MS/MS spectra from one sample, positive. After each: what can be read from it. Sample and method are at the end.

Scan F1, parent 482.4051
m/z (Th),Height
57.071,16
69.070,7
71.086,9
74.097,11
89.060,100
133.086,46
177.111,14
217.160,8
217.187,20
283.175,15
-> Peaks explained: 283.175 C12H27O7+, 71.086 C5H11+, 69.070 C5H9+, 57.071 C4H9+. Ion C25H56NO7+, likely [M+NH4]+ of C25H52O7; structure open. Class: Organooxygen compounds. Confidence 0.91. Observed at 11.7 min.
Possible structures for C25H52O7 [M+NH4]+ (probability): 21% CCCCCCCCCCCCCOCCOCCOCCOCCOCCOCCO | 12% CCCCCCCCCCCC(C)OCCOCCOCCOCCOCCOCCO (in silico) | 3% CC(C)CCCCCCCCCCOCCOCCOCCOCCOCCOCCO | 64% not listed

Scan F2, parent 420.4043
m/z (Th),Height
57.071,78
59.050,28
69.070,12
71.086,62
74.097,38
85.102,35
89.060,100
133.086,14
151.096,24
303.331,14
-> Fragments: 71.086 C5H11+, 57.071 C4H9+. The ion is C24H54NO4+. Class: Organooxygen compounds. Confidence 0.98. Observed at 11.1 min.

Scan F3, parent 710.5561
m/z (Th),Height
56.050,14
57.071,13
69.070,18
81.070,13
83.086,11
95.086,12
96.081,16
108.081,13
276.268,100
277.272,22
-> Fragments: 276.268 C19H34N+, 96.081 C6H10N+, 81.070 C6H9+, 69.070 C5H9+, 57.071 C4H9+, 56.050 C3H6N+. The ion is C41H76NO8+. Class: Sphingolipids. Confidence 1.00. Observed at 11.5 min.

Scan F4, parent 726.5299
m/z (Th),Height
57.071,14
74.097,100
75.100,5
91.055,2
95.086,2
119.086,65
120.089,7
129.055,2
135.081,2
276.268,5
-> Unassigned. Observed at 11.1 min.

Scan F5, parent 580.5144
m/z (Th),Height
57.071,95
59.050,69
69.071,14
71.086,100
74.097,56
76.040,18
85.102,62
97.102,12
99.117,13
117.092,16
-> Peaks explained: 71.086 C5H11+, 57.071 C4H9+. The ion is C32H70NO7+. Class: Organooxygen compounds. Confidence 0.95. Observed at 11.5 min.

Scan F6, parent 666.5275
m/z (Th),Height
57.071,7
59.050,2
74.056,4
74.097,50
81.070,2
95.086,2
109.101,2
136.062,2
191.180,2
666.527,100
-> No annotation. Observed at 11.7 min.

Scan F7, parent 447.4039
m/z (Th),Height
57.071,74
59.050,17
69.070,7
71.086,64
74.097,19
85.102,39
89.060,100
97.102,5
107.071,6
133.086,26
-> Main product ions: 107.071 C4H11O3+, 85.102 C6H13+, 71.086 C5H11+, 69.070 C5H9+, 59.050 C3H7O+, 57.071 C4H9+. Ion C26H55O5+, likely [M+H]+ of C26H54O5; structure open. Class: Organooxygen compounds. Confidence 0.93. Observed at 11.1 min.
Possible structures for C26H54O5 [M+H]+ (probability): 16% CCCCCCCCCCCCCCOCC(C)OCC(C)OCC(C)OCC(C)O (in silico) | 5% 2-[2-[2-(2-octadecoxyethoxy)ethoxy]ethoxy]ethanol, CCCCCCCCCCCCCCCCCCOCCOCCOCCOCCO | 79% not listed

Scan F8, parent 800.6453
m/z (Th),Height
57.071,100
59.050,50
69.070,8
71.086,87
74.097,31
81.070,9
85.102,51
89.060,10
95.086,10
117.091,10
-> Fragments: 85.102 C6H13+, 71.086 C5H11+, 59.050 C3H7O+, 57.071 C4H9+. The ion is C42H90NO12+. Confidence 0.93. Observed at 11.2 min.

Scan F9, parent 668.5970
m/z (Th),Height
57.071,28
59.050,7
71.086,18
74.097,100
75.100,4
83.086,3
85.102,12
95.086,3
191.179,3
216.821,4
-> Not annotated. Observed at 11.5 min.

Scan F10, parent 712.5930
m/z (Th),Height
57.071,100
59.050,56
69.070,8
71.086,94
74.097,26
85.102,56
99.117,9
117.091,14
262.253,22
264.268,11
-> Fragment formulas: 85.102 C6H13+, 71.086 C5H11+, 59.050 C3H7O+, 57.071 C4H9+. The ion is C38H82NO10+. Class: Organooxygen compounds. Confidence 0.98. Observed at 11.3 min.

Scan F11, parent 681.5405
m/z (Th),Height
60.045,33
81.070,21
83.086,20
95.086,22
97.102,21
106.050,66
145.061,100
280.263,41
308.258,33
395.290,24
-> Peaks explained: 308.258 C19H34NO2+, 280.263 C18H34NO+, 145.061 C5H9N2O3+, 106.050 C3H8NO3+. Ion C39H73N2O7+, likely [M+H]+ of C39H72N2O7; structure open. Class: Carboxylic acids and derivatives. Confidence 0.97. Observed at 12.1 min.
Possible structures for C39H72N2O7 [M+H]+ (probability): 44% CCCCCCCC=CCCCCCCCC(=O)OC(CCCCCCCC)CCCCCCCC(=O)NCC(=O)NC(CO)C(=O)O | 56% not listed

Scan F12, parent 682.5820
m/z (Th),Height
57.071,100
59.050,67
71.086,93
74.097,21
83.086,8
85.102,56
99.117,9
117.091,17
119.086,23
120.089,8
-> Fragments: 71.086 C5H11+, 57.071 C4H9+. The ion is C37H80NO9+. Class: Organooxygen compounds. Confidence 0.93. Observed at 11.6 min.

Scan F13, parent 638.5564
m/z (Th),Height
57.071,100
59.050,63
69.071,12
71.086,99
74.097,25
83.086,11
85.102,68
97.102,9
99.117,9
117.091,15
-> Main product ions: 117.091 C6H13O2+, 85.102 C6H13+, 71.086 C5H11+, 69.071 C5H9+, 59.050 C3H7O+, 57.071 C4H9+. The ion is C35H76NO8+. Class: Organooxygen compounds. Confidence 0.93. Observed at 11.8 min.

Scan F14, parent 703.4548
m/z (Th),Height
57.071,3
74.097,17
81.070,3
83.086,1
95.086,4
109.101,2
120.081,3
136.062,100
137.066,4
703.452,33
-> No annotation. Observed at 11.6 min.

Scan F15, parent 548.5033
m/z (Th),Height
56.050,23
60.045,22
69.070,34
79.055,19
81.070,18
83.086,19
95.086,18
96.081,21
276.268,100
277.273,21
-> The ion is C35H66NO3+. Confidence 1.00. Observed at 11.4 min.

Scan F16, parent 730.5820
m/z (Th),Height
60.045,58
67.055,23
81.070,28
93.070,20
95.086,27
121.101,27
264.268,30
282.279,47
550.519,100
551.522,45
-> Peaks explained: 550.519 C35H68NO3+, 60.045 C2H6NO+. Ion C41H80NO9+, likely [M+H]+ of C41H79NO9; structure open. Confidence 0.90. Observed at 11.6 min.

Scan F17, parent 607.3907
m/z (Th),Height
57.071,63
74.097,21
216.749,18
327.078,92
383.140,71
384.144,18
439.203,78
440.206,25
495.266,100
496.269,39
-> Ion C38H56O4P+, likely [M+H]+ of C38H55O4P; structure open. Class: Organic phosphoric acids and derivatives. Confidence 0.91. Observed at 11.8 min.
Possible structures for C38H55O4P [M+H]+ (probability): 15% CC(C)(C)c1ccc(OP(=O)(Oc2ccc(C(C)(C)C)cc2C(C)(C)C)Oc2ccc(C(C)(C)C)cc2C(C)(C)C)cc1 (in silico) | 14% (2-tert-butylphenyl) bis(2,4-ditert-butylphenyl) phosphate, CC(C)(C)c1ccc(OP(=O)(Oc2ccccc2C(C)(C)C)Oc2ccc(C(C)(C)C)cc2C(C)(C)C)c(C(C)(C)C)c1 | 71% not listed

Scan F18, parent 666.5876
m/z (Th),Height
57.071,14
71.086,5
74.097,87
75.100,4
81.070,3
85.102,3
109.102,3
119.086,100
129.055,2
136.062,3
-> Unknown. Observed at 11.1 min.

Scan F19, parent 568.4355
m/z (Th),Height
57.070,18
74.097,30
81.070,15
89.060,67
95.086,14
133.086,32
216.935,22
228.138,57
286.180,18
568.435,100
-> Assigned ions: 286.180 C18H24NO2+, 228.138 C15H18NO+, 74.097 C4H12N+, 57.070 C4H9+. The ion is C36H58NO4+. Confidence 0.95. Observed at 11.8 min.

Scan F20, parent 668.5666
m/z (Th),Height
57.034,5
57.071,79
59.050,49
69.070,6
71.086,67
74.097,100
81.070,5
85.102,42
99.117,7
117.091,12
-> Assigned ions: 85.102 C6H13+, 71.086 C5H11+, 59.050 C3H7O+, 57.071 C4H9+. The ion is C36H78NO9+. Class: Organooxygen compounds. Confidence 0.95. Observed at 11.4 min.

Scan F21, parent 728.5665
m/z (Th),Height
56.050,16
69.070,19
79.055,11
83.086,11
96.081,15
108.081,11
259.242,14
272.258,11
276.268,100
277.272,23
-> Fragments: 276.268 C19H34N+, 272.258 C16H34NO2+, 259.242 C19H31+, 96.081 C6H10N+, 69.070 C5H9+, 56.050 C3H6N+. Lipid HexCer 35:2;O3 (C41H77NO9, [M+H]+); chains and positions are not fixed. Confidence 0.94. Observed at 11.4 min.

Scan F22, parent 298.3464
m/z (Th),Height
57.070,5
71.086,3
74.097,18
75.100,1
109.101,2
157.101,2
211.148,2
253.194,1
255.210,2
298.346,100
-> Fragment formulas: 74.097 C4H12N+, 71.086 C5H11+, 57.070 C4H9+. The ion is C20H44N+. Class: Organonitrogen compounds. Confidence 1.00. Observed at 11.6 min.

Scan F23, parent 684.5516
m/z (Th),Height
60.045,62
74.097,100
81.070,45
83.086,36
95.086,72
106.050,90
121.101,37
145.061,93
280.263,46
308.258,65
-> The ion is C38H74N3O7+. This ion alone may not settle the call. Confidence 0.94. Observed at 11.8 min.

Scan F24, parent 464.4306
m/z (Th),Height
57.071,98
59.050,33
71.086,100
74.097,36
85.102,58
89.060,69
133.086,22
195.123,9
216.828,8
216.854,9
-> Main product ions: 85.102 C6H13+, 71.086 C5H11+, 57.071 C4H9+. The ion is C26H58NO5+. Class: Organooxygen compounds. Confidence 0.99. Observed at 11.0 min.

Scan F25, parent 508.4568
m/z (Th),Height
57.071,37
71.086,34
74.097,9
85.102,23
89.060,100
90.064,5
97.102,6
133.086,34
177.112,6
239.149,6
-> Fragment formulas: 85.102 C6H13+, 71.086 C5H11+, 57.071 C4H9+. Ion C28H62NO6+, likely [M+NH4]+ of C28H58O6; structure open. Class: Organooxygen compounds. Confidence 0.93. Observed at 11.0 min.
Possible structures for C28H58O6 [M+NH4]+ (probability): 49% 2-[2-[2-[2-(2-octadecoxyethoxy)ethoxy]ethoxy]ethoxy]ethanol, CCCCCCCCCCCCCCCCCCOCCOCCOCCOCCOCCO | 51% not listed

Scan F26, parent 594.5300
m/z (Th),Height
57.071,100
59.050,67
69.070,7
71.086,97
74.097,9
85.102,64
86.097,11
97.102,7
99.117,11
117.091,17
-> Peaks explained: 71.086 C5H11+, 57.071 C4H9+. Ion C33H72NO7+, likely [M+NH4]+ of C33H68O7; structure open. Class: Organooxygen compounds. Confidence 0.98. Observed at 11.9 min.
Possible structures for C33H68O7 [M+NH4]+ (probability): 18% CCCCCCCCCCCCCCCOCC(C)OCC(C)OCC(C)OCC(C)OCC(C)OCC(C)O (in silico) | 82% not listed

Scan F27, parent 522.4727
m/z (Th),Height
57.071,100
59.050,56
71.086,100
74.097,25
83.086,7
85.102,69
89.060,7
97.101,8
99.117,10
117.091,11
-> Fragments: 117.091 C6H13O2+, 99.117 C7H15+, 85.102 C6H13+, 71.086 C5H11+, 59.050 C3H7O+, 57.071 C4H9+. The ion is C29H64NO6+. Class: Organooxygen compounds. Confidence 0.95. Observed at 11.2 min.

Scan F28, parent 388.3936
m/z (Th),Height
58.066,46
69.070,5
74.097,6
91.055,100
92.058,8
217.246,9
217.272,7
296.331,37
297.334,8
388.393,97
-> [M]+ of C27H50N: N-Benzyldimethylstearyl ammonium, CCCCCCCCCCCCCCCCCC[N+](C)(C)Cc1ccccc1, or an isomer much like it. Class: Benzene and substituted derivatives. Confidence 0.94. Observed at 11.2 min.
Possible structures for C27H50N [M]+ (probability): 94% N-Benzyldimethylstearyl ammonium, CCCCCCCCCCCCCCCCCC[N+](C)(C)Cc1ccccc1 | 6% not listed

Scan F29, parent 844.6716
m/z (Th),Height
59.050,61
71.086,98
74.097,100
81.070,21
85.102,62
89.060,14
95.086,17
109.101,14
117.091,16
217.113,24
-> Fragment formulas: 85.102 C6H13+, 71.086 C5H11+, 59.050 C3H7O+. The ion is C44H94NO13+. Class: Organooxygen compounds. Confidence 0.94. Observed at 11.2 min.

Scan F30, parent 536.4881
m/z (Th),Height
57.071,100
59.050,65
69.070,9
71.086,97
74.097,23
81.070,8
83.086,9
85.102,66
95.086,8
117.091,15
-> Main product ions: 117.091 C6H13O2+, 85.102 C6H13+, 71.086 C5H11+, 69.070 C5H9+, 59.050 C3H7O+, 57.071 C4H9+. The ion is C30H66NO6+. Confidence 0.93. Observed at 11.5 min.

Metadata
Source given for the study: environmental samples
MS platform: Q Exactive HF
Preparation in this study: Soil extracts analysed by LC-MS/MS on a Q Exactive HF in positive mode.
Sample metadata: material: forest soil; setting: forest; method: positive mode LC-MS/MS, Q Exactive HF
Dataset: Tuebingen Forest Soil Meta-Metabolome
Repository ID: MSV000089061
